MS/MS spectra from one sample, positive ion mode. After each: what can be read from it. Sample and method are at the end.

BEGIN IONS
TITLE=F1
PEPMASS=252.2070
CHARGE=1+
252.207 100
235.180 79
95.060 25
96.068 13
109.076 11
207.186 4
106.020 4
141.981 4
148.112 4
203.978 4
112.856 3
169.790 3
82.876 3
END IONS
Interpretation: Likely formula C14H25N3O ([M+H]+, ion C14H26N3O+). Confidence 0.79. Retention 6.3 min.
Peak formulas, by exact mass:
- 95.060 C5H7N2+
- 109.076 C6H9N2+
- 148.112 C10H14N+
- 207.186 C13H23N2+
- 235.180 C14H23N2O+
- 252.207 C14H26N3O+ precursor

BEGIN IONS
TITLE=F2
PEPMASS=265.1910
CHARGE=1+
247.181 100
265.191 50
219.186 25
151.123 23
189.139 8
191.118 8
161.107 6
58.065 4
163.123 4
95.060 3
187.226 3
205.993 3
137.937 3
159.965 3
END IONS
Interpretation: The ion is C15H25N2O2+. Confidence 1.00. Retention 6.3 min.
Peak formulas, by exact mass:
- 58.065 C3H8N+
- 151.123 C9H15N2+
- 161.107 C10H13N2+
- 189.139 C12H17N2+
- 191.118 C11H15N2O+
- 219.186 C14H23N2+
- 247.181 C15H23N2O+
- 265.191 C15H25N2O2+ precursor

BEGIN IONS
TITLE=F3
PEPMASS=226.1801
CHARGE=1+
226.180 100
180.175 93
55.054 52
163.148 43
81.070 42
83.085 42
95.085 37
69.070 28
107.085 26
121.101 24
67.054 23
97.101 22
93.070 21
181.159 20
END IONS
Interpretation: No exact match. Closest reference: FA 13:1;O2 ([M+H-H2O]+ 227.1642), shifted by -0.9840 (+HN -O). Ion formula C13H24NO2+. Probably O replaced by NH (such as acid to amide); the site is not known. The formula is firmer than the structure. Retention 6.6 min.
Peak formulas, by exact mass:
- 55.054 C4H7+
- 67.054 C5H7+
- 69.070 C5H9+
- 81.070 C6H9+
- 83.085 C6H11+
- 93.070 C7H9+
- 95.085 C7H11+
- 97.101 C7H13+
- 107.085 C8H11+
- 121.101 C9H13+
- 163.148 C12H19+
- 180.175 C12H22N+
- 181.159 C12H21O+
- 226.180 C13H24NO2+ precursor

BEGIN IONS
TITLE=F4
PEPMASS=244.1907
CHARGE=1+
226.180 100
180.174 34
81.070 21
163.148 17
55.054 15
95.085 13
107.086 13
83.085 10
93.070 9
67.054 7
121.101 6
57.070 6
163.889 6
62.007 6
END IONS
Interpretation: Likely formula C13H25NO3 ([M+H]+, ion C13H26NO3+). Class: Fatty Acyls. Confidence 0.95. Retention 6.7 min.
Peak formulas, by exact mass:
- 55.054 C4H7+
- 57.070 C4H9+
- 67.054 C5H7+
- 81.070 C6H9+
- 83.085 C6H11+
- 93.070 C7H9+
- 95.085 C7H11+
- 107.086 C8H11+
- 121.101 C9H13+
- 163.148 C12H19+
- 180.174 C12H22N+
- 226.180 C13H24NO2+
Structure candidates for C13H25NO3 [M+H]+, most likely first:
- 13-amino-13-oxotridecanoic acid, NC(=O)CCCCCCCCCCCC(=O)O (in silico) (0.21)
- other (0.79)

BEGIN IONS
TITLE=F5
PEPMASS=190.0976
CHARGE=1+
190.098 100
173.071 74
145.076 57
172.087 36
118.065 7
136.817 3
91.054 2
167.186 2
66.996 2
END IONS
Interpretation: Likely formula C10H11N3O ([M+H]+, ion C10H12N3O+). Confidence 0.96. Retention 6.8 min.
Peak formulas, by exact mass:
- 118.065 C8H8N+
- 145.076 C9H9N2+
- 172.087 C10H10N3+
- 173.071 C10H9N2O+
- 190.098 C10H12N3O+ precursor

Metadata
MS platform: Orbitrap Fusion Lumos
Study design: Bifidobacterium longum was grown for 8 hours with or without a bile salt hydrolase inhibitor (GR-7) and with cholic acid and deoxycholic acid. The study examines how inhibiting bile salt hydrolase changes the metabolome, with media and blank controls.
Method: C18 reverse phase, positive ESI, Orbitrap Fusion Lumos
Run type: blank
Project: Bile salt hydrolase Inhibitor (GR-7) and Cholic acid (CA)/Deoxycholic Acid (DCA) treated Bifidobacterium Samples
